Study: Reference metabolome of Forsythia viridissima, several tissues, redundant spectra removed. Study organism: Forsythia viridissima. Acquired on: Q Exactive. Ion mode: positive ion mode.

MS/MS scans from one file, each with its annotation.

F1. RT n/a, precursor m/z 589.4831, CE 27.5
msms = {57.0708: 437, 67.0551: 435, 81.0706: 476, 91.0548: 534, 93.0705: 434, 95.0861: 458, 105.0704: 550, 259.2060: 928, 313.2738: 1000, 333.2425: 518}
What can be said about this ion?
Ion C37H65O5+, likely [M+H]+ of C37H64O5; structure open.
Annotated peaks: 57.0708 = C4H9+; 67.0551 = C5H7+; 81.0706 = C6H9+; 91.0548 = C7H7+; 93.0705 = C7H9+; 95.0861 = C7H11+; 105.0704 = C8H9+; 259.2060 = C18H27O+; 313.2738 = C19H37O3+; 333.2425 = C21H33O3+

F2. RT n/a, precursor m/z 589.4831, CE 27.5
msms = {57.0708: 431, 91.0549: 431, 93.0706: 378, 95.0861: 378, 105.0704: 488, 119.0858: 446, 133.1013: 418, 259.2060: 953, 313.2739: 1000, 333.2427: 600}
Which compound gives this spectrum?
Ion C37H65O5+, likely [M+H]+ of C37H64O5; structure open.
Annotated peaks: 57.0708 = C4H9+; 91.0549 = C7H7+; 93.0706 = C7H9+; 95.0861 = C7H11+; 105.0704 = C8H9+; 119.0858 = C9H11+; 133.1013 = C10H13+; 259.2060 = C18H27O+; 313.2739 = C19H37O3+; 333.2427 = C21H33O3+

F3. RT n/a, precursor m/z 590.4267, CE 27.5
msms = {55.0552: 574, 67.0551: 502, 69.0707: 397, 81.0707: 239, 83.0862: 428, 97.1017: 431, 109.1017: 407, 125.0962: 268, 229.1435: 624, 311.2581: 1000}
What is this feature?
Ion C31H60NO9+, likely [M+NH4]+ of C31H56O9; structure open.
Annotated peaks: 55.0552 = C4H7+; 67.0551 = C5H7+; 69.0707 = C5H9+; 81.0707 = C6H9+; 83.0862 = C6H11+; 97.1017 = C7H13+; 109.1017 = C8H13+; 125.0962 = C8H13O+; 229.1435 = C12H21O4+; 311.2581 = C19H35O3+

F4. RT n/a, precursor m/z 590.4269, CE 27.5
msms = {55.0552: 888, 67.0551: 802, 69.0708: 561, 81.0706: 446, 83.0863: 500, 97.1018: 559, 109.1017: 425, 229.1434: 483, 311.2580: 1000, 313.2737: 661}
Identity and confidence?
Ion C31H60NO9+, likely [M+NH4]+ of C31H56O9; structure open. Likely class: Glycerolipids.
Annotated peaks: 55.0552 = C4H7+; 67.0551 = C5H7+; 69.0708 = C5H9+; 81.0706 = C6H9+; 83.0863 = C6H11+; 97.1018 = C7H13+; 109.1017 = C8H13+; 229.1434 = C12H21O4+; 311.2580 = C19H35O3+; 313.2737 = C19H37O3+

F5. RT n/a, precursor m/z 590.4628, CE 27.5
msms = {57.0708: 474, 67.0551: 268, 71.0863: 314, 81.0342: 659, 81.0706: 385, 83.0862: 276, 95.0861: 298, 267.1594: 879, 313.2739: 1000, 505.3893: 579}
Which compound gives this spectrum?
Ion C32H64NO8+, likely [M+NH4]+ of C32H60O8; structure open.
Annotated peaks: 57.0708 = C4H9+; 67.0551 = C5H7+; 71.0863 = C5H11+; 81.0342 = C5H5O+; 81.0706 = C6H9+; 83.0862 = C6H11+; 95.0861 = C7H11+; 267.1594 = C15H23O4+; 313.2739 = C19H37O3+; 505.3893 = C31H53O5+ (loss of CH11NO3)

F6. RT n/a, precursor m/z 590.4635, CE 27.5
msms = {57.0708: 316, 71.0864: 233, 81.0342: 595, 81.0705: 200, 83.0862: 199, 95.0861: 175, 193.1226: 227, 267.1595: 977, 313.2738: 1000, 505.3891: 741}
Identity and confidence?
Ion C32H64NO8+, likely [M+NH4]+ of C32H60O8; structure open.
Annotated peaks: 57.0708 = C4H9+; 71.0864 = C5H11+; 81.0342 = C5H5O+; 81.0705 = C6H9+; 83.0862 = C6H11+; 95.0861 = C7H11+; 193.1226 = C12H17O2+; 267.1595 = C15H23O4+; 313.2738 = C19H37O3+; 505.3891 = C31H53O5+ (loss of CH11NO3)

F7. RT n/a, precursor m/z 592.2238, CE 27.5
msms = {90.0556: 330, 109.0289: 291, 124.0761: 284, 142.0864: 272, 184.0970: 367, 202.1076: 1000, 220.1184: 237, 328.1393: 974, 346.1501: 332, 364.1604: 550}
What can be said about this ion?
Best ion formula, uncertain: C25H38NO15+.
Annotated peaks: 90.0556 = C3H8NO2+; 109.0289 = C6H5O2+; 124.0761 = C7H10NO+; 142.0864 = C7H12NO2+; 184.0970 = C9H14NO3+; 202.1076 = C9H16NO4+; 220.1184 = C9H18NO5+; 328.1393 = C15H22NO7+; 346.1501 = C15H24NO8+; 364.1604 = C15H26NO9+

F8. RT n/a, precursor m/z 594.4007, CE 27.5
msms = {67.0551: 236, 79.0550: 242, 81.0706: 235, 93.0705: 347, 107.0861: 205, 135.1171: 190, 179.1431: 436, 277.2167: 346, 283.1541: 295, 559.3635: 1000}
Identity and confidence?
Ion C33H56NO8+, likely [M+NH4]+ of C33H52O8; structure open.
Annotated peaks: 67.0551 = C5H7+; 79.0550 = C6H7+; 81.0706 = C6H9+; 93.0705 = C7H9+; 107.0861 = C8H11+; 135.1171 = C10H15+; 179.1431 = C12H19O+; 277.2167 = C18H29O2+; 283.1541 = C15H23O5+; 559.3635 = C33H51O7+ (loss of H2O + NH3)

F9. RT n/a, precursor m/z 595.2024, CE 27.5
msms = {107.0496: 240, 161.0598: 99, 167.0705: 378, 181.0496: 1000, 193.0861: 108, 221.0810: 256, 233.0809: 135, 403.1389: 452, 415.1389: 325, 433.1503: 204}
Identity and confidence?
Ion formula C28H35O14+; adduct and structure open.
Annotated peaks: 107.0496 = C7H7O+; 161.0598 = C10H9O2+; 167.0705 = C9H11O3+; 181.0496 = C9H9O4+; 193.0861 = C11H13O3+; 221.0810 = C12H13O4+; 233.0809 = C13H13O4+; 403.1389 = C21H23O8+; 415.1389 = C22H23O8+; 433.1503 = C22H25O9+

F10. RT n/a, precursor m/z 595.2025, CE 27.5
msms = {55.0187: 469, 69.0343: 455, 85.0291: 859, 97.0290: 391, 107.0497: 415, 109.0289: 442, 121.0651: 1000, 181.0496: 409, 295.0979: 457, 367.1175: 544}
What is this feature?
Ion formula C28H35O14+; adduct and structure open.
Annotated peaks: 55.0187 = C3H3O+; 69.0343 = C4H5O+; 85.0291 = C4H5O2+; 97.0290 = C5H5O2+; 107.0497 = C7H7O+; 109.0289 = C6H5O2+; 121.0651 = C8H9O+; 181.0496 = C9H9O4+; 295.0979 = C18H15O4+; 367.1175 = C21H19O6+

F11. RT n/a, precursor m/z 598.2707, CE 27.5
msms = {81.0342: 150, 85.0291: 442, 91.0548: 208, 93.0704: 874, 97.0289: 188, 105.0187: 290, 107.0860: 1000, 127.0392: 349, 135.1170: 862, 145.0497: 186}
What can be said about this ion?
Ion C25H44NO15+, likely [M+NH4]+ of C25H40O15; structure open.
Annotated peaks: 81.0342 = C5H5O+; 85.0291 = C4H5O2+; 91.0548 = C7H7+; 93.0704 = C7H9+; 97.0289 = C5H5O2+; 105.0187 = C3H5O4+; 107.0860 = C8H11+; 127.0392 = C6H7O3+; 135.1170 = C10H15+; 145.0497 = C6H9O4+

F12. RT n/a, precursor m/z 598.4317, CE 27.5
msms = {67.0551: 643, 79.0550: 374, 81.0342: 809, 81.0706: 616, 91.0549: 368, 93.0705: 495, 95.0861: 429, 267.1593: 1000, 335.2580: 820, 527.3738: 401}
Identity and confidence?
Ion C33H60NO8+, likely [M+NH4]+ of C33H56O8; structure open.
Annotated peaks: 67.0551 = C5H7+; 79.0550 = C6H7+; 81.0342 = C5H5O+; 81.0706 = C6H9+; 91.0549 = C7H7+; 93.0705 = C7H9+; 95.0861 = C7H11+; 267.1593 = C15H23O4+; 335.2580 = C21H35O3+; 527.3738 = C33H51O5+ (loss of H9NO3)

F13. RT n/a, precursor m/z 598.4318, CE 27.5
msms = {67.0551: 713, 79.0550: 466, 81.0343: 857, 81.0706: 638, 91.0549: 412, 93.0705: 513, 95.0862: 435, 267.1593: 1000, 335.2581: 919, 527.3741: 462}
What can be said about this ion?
Ion C33H60NO8+, likely [M+NH4]+ of C33H56O8; structure open.
Annotated peaks: 67.0551 = C5H7+; 79.0550 = C6H7+; 81.0343 = C5H5O+; 81.0706 = C6H9+; 91.0549 = C7H7+; 93.0705 = C7H9+; 95.0862 = C7H11+; 267.1593 = C15H23O4+; 335.2581 = C21H35O3+; 527.3741 = C33H51O5+ (loss of H9NO3)

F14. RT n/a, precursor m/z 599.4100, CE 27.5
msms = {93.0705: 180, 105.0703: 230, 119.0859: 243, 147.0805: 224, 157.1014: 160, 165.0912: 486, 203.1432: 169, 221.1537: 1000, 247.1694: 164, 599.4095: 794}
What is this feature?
Ion formula C40H55O4+; adduct and structure open. Likely class: Prenol lipids.
Annotated peaks: 93.0705 = C7H9+; 105.0703 = C8H9+; 119.0859 = C9H11+; 147.0805 = C10H11O+; 157.1014 = C12H13+; 165.0912 = C10H13O2+; 203.1432 = C14H19O+; 221.1537 = C14H21O2+; 247.1694 = C16H23O2+; 599.4095 = C40H55O4+ precursor

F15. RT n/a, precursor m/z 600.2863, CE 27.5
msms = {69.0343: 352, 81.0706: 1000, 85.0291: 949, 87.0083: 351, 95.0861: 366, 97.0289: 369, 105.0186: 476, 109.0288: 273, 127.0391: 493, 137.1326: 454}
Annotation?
Ion C25H46NO15+, likely [M+NH4]+ of C25H42O15; structure open.
Annotated peaks: 69.0343 = C4H5O+; 81.0706 = C6H9+; 85.0291 = C4H5O2+; 87.0083 = C3H3O3+; 95.0861 = C7H11+; 97.0289 = C5H5O2+; 105.0186 = C3H5O4+; 109.0288 = C6H5O2+; 127.0391 = C6H7O3+; 137.1326 = C10H17+

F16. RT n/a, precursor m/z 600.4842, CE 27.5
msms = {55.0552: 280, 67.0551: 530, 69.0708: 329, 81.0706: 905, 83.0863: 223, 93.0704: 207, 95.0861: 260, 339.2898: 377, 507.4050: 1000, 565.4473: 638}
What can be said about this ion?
Ion C34H66NO7+, likely [M+NH4]+ of C34H62O7; structure open.
Annotated peaks: 55.0552 = C4H7+; 67.0551 = C5H7+; 69.0708 = C5H9+; 81.0706 = C6H9+; 83.0863 = C6H11+; 93.0704 = C7H9+; 95.0861 = C7H11+; 339.2898 = C21H39O3+; 507.4050 = C31H55O5+ (loss of C3H11NO2); 565.4473 = C34H61O6+ (loss of H2O + NH3)

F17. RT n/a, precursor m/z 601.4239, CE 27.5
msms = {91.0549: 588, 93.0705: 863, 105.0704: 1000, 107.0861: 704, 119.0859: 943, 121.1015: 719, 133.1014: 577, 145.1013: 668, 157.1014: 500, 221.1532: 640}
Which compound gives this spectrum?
Ion formula C40H57O4+; adduct and structure open.
Annotated peaks: 91.0549 = C7H7+; 93.0705 = C7H9+; 105.0704 = C8H9+; 107.0861 = C8H11+; 119.0859 = C9H11+; 121.1015 = C9H13+; 133.1014 = C10H13+; 145.1013 = C11H13+; 157.1014 = C12H13+; 221.1532 = C14H21O2+

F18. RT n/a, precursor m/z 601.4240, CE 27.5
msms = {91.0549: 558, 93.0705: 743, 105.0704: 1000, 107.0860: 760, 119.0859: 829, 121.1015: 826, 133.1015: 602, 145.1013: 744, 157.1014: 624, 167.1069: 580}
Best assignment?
Ion formula C40H57O4+; adduct and structure open. Likely class: Prenol lipids.
Annotated peaks: 91.0549 = C7H7+; 93.0705 = C7H9+; 105.0704 = C8H9+; 107.0860 = C8H11+; 119.0859 = C9H11+; 121.1015 = C9H13+; 133.1015 = C10H13+; 145.1013 = C11H13+; 157.1014 = C12H13+; 167.1069 = C10H15O2+

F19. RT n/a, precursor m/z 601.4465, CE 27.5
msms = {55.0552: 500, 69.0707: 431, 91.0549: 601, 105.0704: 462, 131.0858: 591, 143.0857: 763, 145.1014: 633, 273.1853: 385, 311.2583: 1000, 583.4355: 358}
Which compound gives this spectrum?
Ion formula C37H61O6+; adduct and structure open.
Annotated peaks: 55.0552 = C4H7+; 69.0707 = C5H9+; 91.0549 = C7H7+; 105.0704 = C8H9+; 131.0858 = C10H11+; 143.0857 = C11H11+; 145.1014 = C11H13+; 273.1853 = C18H25O2+; 311.2583 = C19H35O3+; 583.4355 = C37H59O5+ (loss of H2O)

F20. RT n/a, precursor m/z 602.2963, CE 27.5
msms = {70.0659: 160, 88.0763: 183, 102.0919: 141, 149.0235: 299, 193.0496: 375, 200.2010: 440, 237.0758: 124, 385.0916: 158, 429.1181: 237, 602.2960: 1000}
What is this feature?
Precursor ion composition C32H44NO10+; no structure assigned.
Annotated peaks: 70.0659 = C4H8N+; 88.0763 = C4H10NO+; 102.0919 = C5H12NO+; 149.0235 = C8H5O3+; 193.0496 = C10H9O4+; 200.2010 = C12H26NO+; 237.0758 = C12H13O5+; 385.0916 = C20H17O8+; 429.1181 = C22H21O9+; 602.2960 = C32H44NO10+ precursor
